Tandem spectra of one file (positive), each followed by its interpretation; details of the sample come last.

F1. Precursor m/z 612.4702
57.0704 -> 19 <C4H9+>
71.0859 -> 16 <C5H11+>
73.0287 -> 18
85.1014 -> 13 <C6H13+>
87.0442 -> 19 <C4H7O2+>
89.0598 -> 100 <C4H9O2+>
129.0911 -> 22 <C7H13O2+>
133.0860 -> 47
177.1124 -> 17
269.2475 -> 26 <C17H33O2+>
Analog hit: Polidocanol | CCCCCCCCCCCCOCCOCCOCCOCCOCCOCCOCCOCCOCCO | [M+NH4]+ | delta +12.0000 | +C. So [M+NH4]+ of C31H62O10. The link is tentative. Retention time: 471 s.

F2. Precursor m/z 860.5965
57.0703 -> 16 <C4H9+>
71.0859 -> 13 <C5H11+>
73.0287 -> 25 <C3H5O2+>
87.0442 -> 36 <C4H7O2+>
89.0598 -> 100 <C4H9O2+>
133.0860 -> 40
143.1068 -> 51 <C8H15O2+>
171.1381 -> 88 <C10H19O2+>
177.1119 -> 13
199.1692 -> 60 <C12H23O2+>
Ion C42H86NO16+, likely [M+NH4]+ of C42H82O16; structure open. Estimated probability 0.94. Retention time: 454 s.
Chance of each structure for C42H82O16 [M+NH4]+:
CCCCC(CC)C(=O)OCCOCCOCCOCCOCCOCCOCCOCCOCCOCCOCCOCCOCCOC(=O)C(CC)CCCC, p=0.10
CCCCCCCC(=O)OCCOCCOCCOCCOCCOCCOCCOCCOCCOCCOCCOCCOCCOC(=O)CCCCCCC, p=0.03
CCCCCCCCCC(=O)OCCOCCOCCOCCOCCOCCOCCOCCOCCOCCOCCOCCOCCOC(=O)CCCCC (in silico), p=0.03
something else, p=0.84

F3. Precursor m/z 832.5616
57.0704 -> 6 <C4H9+>
81.0701 -> 8 <C6H9+>
87.0442 -> 17 <C4H7O2+>
89.0598 -> 45 <C4H9O2+>
95.0857 -> 7 <C7H11+>
103.0391 -> 15 <C4H7O3+>
133.0860 -> 23
177.1124 -> 7
255.2319 -> 100 <C16H31O2+>
256.2356 -> 7
Ion C40H82NO16+, likely [M+NH4]+ of C40H78O16; structure open. Class: Carboxylic acids and derivatives. Estimated probability 0.95. Retention time: 443 s.
Chance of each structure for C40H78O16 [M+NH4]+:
CCCCCCCCCCCCCC(=O)OCCOCCOCCOCCOCCOCCOCCOCCOCCOCCOCCOCCOCC(=O)O (in silico), p=0.20
something else, p=0.80

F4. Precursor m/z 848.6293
57.0704 -> 19 <C4H9+>
71.0858 -> 21 <C5H11+>
73.0288 -> 6 <C3H5O2+>
73.0651 -> 10 <C4H9O+>
85.1013 -> 15 <C6H13+>
87.0443 -> 23 <C4H7O2+>
89.0598 -> 100 <C4H9O2+>
117.0912 -> 9 <C6H13O2+>
133.0860 -> 42
177.1120 -> 12
Ion C42H90NO15+, likely [M+NH4]+ of C42H86O15; structure open. Class: Organooxygen compounds. Estimated probability 0.95. Retention time: 462 s.
Chance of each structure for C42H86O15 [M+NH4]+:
CCCCCCCCCCCCCCOCCOCCOCCOCCOCCOCCOCCOCCOCCOCCOCCOCCOCCOCCO, p=0.30
something else, p=0.70

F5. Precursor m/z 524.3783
57.0704 -> 19 <C4H9+>
71.0858 -> 15 <C5H11+>
73.0287 -> 30 <C3H5O2+>
85.1013 -> 13 <C6H13+>
87.0442 -> 33 <C4H7O2+>
89.0598 -> 41 <C4H9O2+>
115.0754 -> 100 <C6H11O2+>
133.0861 -> 15
159.1019 -> 6 <C8H15O3+>
227.2009 -> 64 <C14H27O2+>
Ion C26H54NO9+, likely [M+NH4]+ of C26H50O9; structure open. Estimated probability 0.96. Retention time: 447 s.
Chance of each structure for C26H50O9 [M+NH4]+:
CCCCCCCCCCCC(=O)OCCOCCOCCOCCOCCOCCC(=O)OC, p=0.15
CCCCCCCCCCCC(=O)OCCOCCOCCOCCOCCOCCOC(C)=O, p=0.12
something else, p=0.73

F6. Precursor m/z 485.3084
217.1049 -> 1 <C8H18NaO5+>
231.0846 -> 1
257.0995 -> 1
275.1100 -> 31 <C10H20NaO7+>
276.1133 -> 1
427.3035 -> 4 <C22H44NaO6+ (C2H2O2 lost)>
485.3082 -> 100 <C24H46NaO8+ precursor>
Ion C24H46NaO8+, likely [M+Na]+ of C24H46O8; structure open. Class: Carboxylic acids and derivatives. Estimated probability 0.91. Retention time: 450 s.
Chance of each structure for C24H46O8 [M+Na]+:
CCCCCCCCCCCCCC(=O)OCCOCCOCCOCCOCC(=O)O (in silico), p=0.21
something else, p=0.79

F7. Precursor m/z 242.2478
57.0704 -> 11 <C4H9+>
71.0859 -> 7 <C5H11+>
74.0604 -> 18 <C3H8NO+>
85.1014 -> 4 <C6H13+>
88.0761 -> 1 <C4H10NO+>
242.2481 -> 100 <C15H32NO+ precursor>
Ion C15H32NO+, likely [M+H]+ of C15H31NO; structure open. Estimated probability 0.89. Retention time: 451 s.

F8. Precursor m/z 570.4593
57.0704 -> 30 <C4H9+>
71.0859 -> 29 <C5H11+>
73.0287 -> 39 <C3H5O2+>
73.0651 -> 11 <C4H9O+>
85.1014 -> 25 <C6H13+>
87.0442 -> 12 <C4H7O2+>
89.0598 -> 100 <C4H9O2+>
117.0912 -> 9 <C6H13O2+>
133.0861 -> 43
177.1124 -> 13
Ion C29H64NO9+, likely [M+NH4]+ of C29H60O9; structure open. Class: Organooxygen compounds. Estimated probability 0.96. Retention time: 436 s.
Chance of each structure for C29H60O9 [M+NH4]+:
CCCCCCCCCCCCCOCCOCCOCCOCCOCCOCCOCCOCCO, p=0.53
CC(C)CCCCCCCCCCOCCOCCOCCOCCOCCOCCOCCOCCO, p=0.05
CCCCCCCCCCCC(C)OCCOCCOCCOCCOCCOCCOCCOCCO, p=0.04
something else, p=0.38

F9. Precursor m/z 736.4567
73.0287 -> 11 <C3H5O2+>
76.0217 -> 47 <C2H6NS+>
87.0442 -> 22 <C4H7O2+>
89.0598 -> 55
133.0861 -> 28
162.0222 -> 56 <C5H8NO3S+>
165.0912 -> 70 <C10H13O2+>
179.0488 -> 100
233.0588 -> 21 <C8H13N2O4S+>
308.0908 -> 83 <C10H18N3O6S+>
Ion formula C39H66N3O8S+; adduct and structure open. Estimated probability 0.96. Retention time: 494 s.

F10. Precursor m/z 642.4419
57.0704 -> 11 <C4H9+>
71.0860 -> 9 <C5H11+>
73.0288 -> 9 <C3H5O2+>
81.0703 -> 6 <C6H9+>
87.0443 -> 13 <C4H7O2+>
89.0599 -> 46 <C4H9O2+>
117.0548 -> 25 <C5H9O3+>
133.0862 -> 23
227.2010 -> 100 <C14H27O2+>
228.2037 -> 8
Ion C31H64NO12+, likely [M+NH4]+ of C31H60O12; structure open. Class: Carboxylic acids and derivatives. Estimated probability 0.96. Retention time: 436 s.
Chance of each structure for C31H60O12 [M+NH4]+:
CCCCCCCCCCCC(=O)OCCOCCOCCOCCOCCOCCOCCOCCOCCC(=O)O, p=0.49
CCCCCCCCCCCC(=O)OCCOCCOCCOCCOCCOCCOCCOCCOCC(=O)OC, p=0.25
something else, p=0.26

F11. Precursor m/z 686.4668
57.0704 -> 5 <C4H9+>
59.0497 -> 5 <C3H7O+>
73.0288 -> 16 <C3H5O2+>
85.1013 -> 4
87.0443 -> 8 <C4H7O2+>
89.0599 -> 24 <C4H9O2+>
117.0548 -> 19 <C5H9O3+>
133.0861 -> 13
227.2010 -> 100 <C14H27O2+>
228.2044 -> 7
Ion C33H68NO13+, likely [M+NH4]+ of C33H64O13; structure open. Class: Carboxylic acids and derivatives. Estimated probability 0.99. Retention time: 432 s.
Chance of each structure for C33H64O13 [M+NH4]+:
CCCCCCCCCCCC(=O)OCCOCCOCCOCCOCCOCCOCCOCCOCCOCC(=O)OC, p=0.34
CCCCCCCCCCCC(=O)OCCOCCOCCOCCOCCOCCOCCOCCOCCOCCC(=O)O, p=0.26
something else, p=0.40

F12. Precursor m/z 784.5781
81.0700 -> 5 <C6H9+>
87.0442 -> 9 <C4H7O2+>
89.0598 -> 41 <C4H9O2+>
95.0856 -> 5 <C7H11+>
133.0861 -> 22
171.1384 -> 5 <C10H19O2+>
177.1122 -> 5
227.2004 -> 5 <C14H27O2+>
309.2786 -> 100 <C20H37O2+>
310.2822 -> 10
Ion C40H82NO13+, likely [M+NH4]+ of C40H78O13; structure open. Estimated probability 0.96. Retention time: 494 s.
Chance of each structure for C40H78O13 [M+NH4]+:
CCCCCCCCC=CCCCCCCCC(=O)OCCOCCOCCOCCOCCOCCOCCOCCOCCOCCOCCO (in silico), p=0.20
something else, p=0.80

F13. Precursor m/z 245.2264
81.0701 -> 17 <C6H9+>
91.0543 -> 28 <C7H7+>
95.0856 -> 20 <C7H11+>
105.0700 -> 23 <C8H9+>
119.0857 -> 36 <C9H11+>
121.1013 -> 19 <C9H13+>
133.1013 -> 50
147.1170 -> 30 <C11H15+ (C7H14 lost)>
161.1326 -> 28 <C12H17+ (C6H12 lost)>
245.2265 -> 100 <C18H29+ precursor>
Ion formula C18H29+; adduct and structure open. Estimated probability 1.00. Retention time: 432 s.

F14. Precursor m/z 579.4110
57.0705 -> 9 <C4H9+>
71.0859 -> 7 <C5H11+>
73.0288 -> 6 <C3H5O2+>
85.1015 -> 5 <C6H13+>
87.0442 -> 8 <C4H7O2+>
89.0598 -> 35 <C4H9O2+>
103.0390 -> 9 <C4H7O3+>
133.0860 -> 16
283.2631 -> 100 <C18H35O2+>
284.2665 -> 7
Ion formula C30H59O10+; adduct and structure open. Estimated probability 0.98. Retention time: 491 s.

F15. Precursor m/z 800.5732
57.0705 -> 8 <C4H9+>
71.0859 -> 7 <C5H11+>
87.0442 -> 9 <C4H7O2+>
89.0598 -> 26 <C4H9O2+>
95.0856 -> 5 <C7H11+>
133.0862 -> 11
143.1068 -> 26 <C8H15O2+>
171.1382 -> 100 <C10H19O2+>
199.1694 -> 90 <C12H23O2+>
227.2009 -> 34 <C14H27O2+>
Ion C40H82NO14+, likely [M+NH4]+ of C40H78O14; structure open. Estimated probability 0.98. Retention time: 494 s.
Chance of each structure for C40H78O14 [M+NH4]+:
CCCCCCCCCC(=O)OCCOCCOCCOCCOCCOCCOCCOCCOCCOCCOCCOC(=O)CCCCCCC, p=0.47
CCCCCCCCCCCC(=O)OCCOCCOCCOCCOCCOCCOCCOCCOCCOCCOCCOC(=O)CCCCC, p=0.18
CCCCCCCCCC(=O)OCCOCCOCCOCCOCCOCCOCCOCCOCCOCCOCCOC(=O)C(CC)CCCC, p=0.08
something else, p=0.27

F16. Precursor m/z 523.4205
57.0704 -> 24 <C4H9+>
71.0859 -> 25 <C5H11+>
73.0651 -> 6 <C4H9O+>
83.0859 -> 5 <C6H11+>
85.1014 -> 18 <C6H13+>
89.0598 -> 100
133.0861 -> 39
177.1125 -> 9
269.2477 -> 20 <C17H33O2+>
283.2631 -> 12 <C18H35O2+>
Ion C28H59O8+, likely [M+H]+ of C28H58O8; structure open. Class: Organooxygen compounds. Estimated probability 0.97. Retention time: 474 s.
Chance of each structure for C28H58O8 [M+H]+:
CCCCCCCCCCCCCCOCCOCCOCCOCCOCCOCCOCCO, p=0.48
CCCCCCCCCCCC(C)COCCOCCOCCOCCOCCOCCOCCO (in silico), p=0.03
something else, p=0.49

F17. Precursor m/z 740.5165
57.0705 -> 6 <C4H9+>
67.0546 -> 6 <C5H7+>
73.0288 -> 8 <C3H5O2+>
81.0701 -> 7 <C6H9+>
87.0441 -> 12 <C4H7O2+>
89.0598 -> 33 <C4H9O2+>
133.0861 -> 14
215.1280 -> 45 <C11H19O4+>
227.2008 -> 100 <C14H27O2+>
228.2045 -> 6
Ion C37H74NO13+, likely [M+NH4]+ of C37H70O13; structure open. Class: Fatty Acyls. Estimated probability 0.93. Retention time: 454 s.
Chance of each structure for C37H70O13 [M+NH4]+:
CCCCCCCCCCCC(=O)OCCOCCOCCOCCOCCOCCOCCOCCOC(=O)CCCCCCCC(=O)O (in silico), p=0.15
C#CCOCCOCCOCCOCCOCCOCCOCCOCCOCCOCCOCCOC(=O)CCCCCCCCCCC, p=0.03
something else, p=0.82

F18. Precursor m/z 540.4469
57.0704 -> 22 <C4H9+>
71.0858 -> 24 <C5H11+>
73.0651 -> 6 <C4H9O+>
83.0857 -> 4 <C6H11+>
85.1013 -> 17 <C6H13+>
89.0598 -> 100
97.1012 -> 5 <C7H13+>
117.0910 -> 5 <C6H13O2+>
133.0860 -> 47
177.1123 -> 12
Ion C28H62NO8+, likely [M+NH4]+ of C28H58O8; structure open. Class: Organooxygen compounds. Estimated probability 0.98. Retention time: 472 s.
Chance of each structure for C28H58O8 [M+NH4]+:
CCCCCCCCCCCCCCOCCOCCOCCOCCOCCOCCOCCO, p=0.48
something else, p=0.52

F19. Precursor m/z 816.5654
57.0704 -> 6 <C4H9+>
73.0287 -> 7 <C3H5O2+>
81.0699 -> 5 <C6H9+>
87.0442 -> 16 <C4H7O2+>
89.0598 -> 39 <C4H9O2+>
103.0391 -> 16 <C4H7O3+>
133.0861 -> 20
177.1123 -> 5
283.2631 -> 100 <C18H35O2+>
284.2665 -> 9
Ion C40H82NO15+, likely [M+NH4]+ of C40H78O15; structure open. Estimated probability 0.96. Retention time: 484 s.
Chance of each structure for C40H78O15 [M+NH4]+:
CCCCCCCCCCCCCCCC(=O)OCCOCCOCCOCCOCCOCCOCCOCCOCCOCCOCCOCC(=O)O, p=0.49
something else, p=0.51

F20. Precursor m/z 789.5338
57.0704 -> 27 <C4H9+>
67.0546 -> 17 <C5H7+>
71.0859 -> 23 <C5H11+>
81.0702 -> 18 <C6H9+>
85.1014 -> 17 <C6H13+>
87.0441 -> 36 <C4H7O2+>
89.0599 -> 100 <C4H9O2+>
133.0860 -> 53
171.1387 -> 36 <C10H19O2+>
789.5343 -> 74 <C40H78NaO13+ precursor>
Ion C40H78NaO13+, likely [M+Na]+ of C40H78O13; structure open. Another ion of the same compound would help confirm this. Estimated probability 0.91. Retention time: 494 s.

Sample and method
Source: Homo sapiens
MS platform: Q Exactive
Swab type: S1
Method: C18 RP-UHPLC Q Exactive positive
Material: feces
Extract: 50% methanol
Data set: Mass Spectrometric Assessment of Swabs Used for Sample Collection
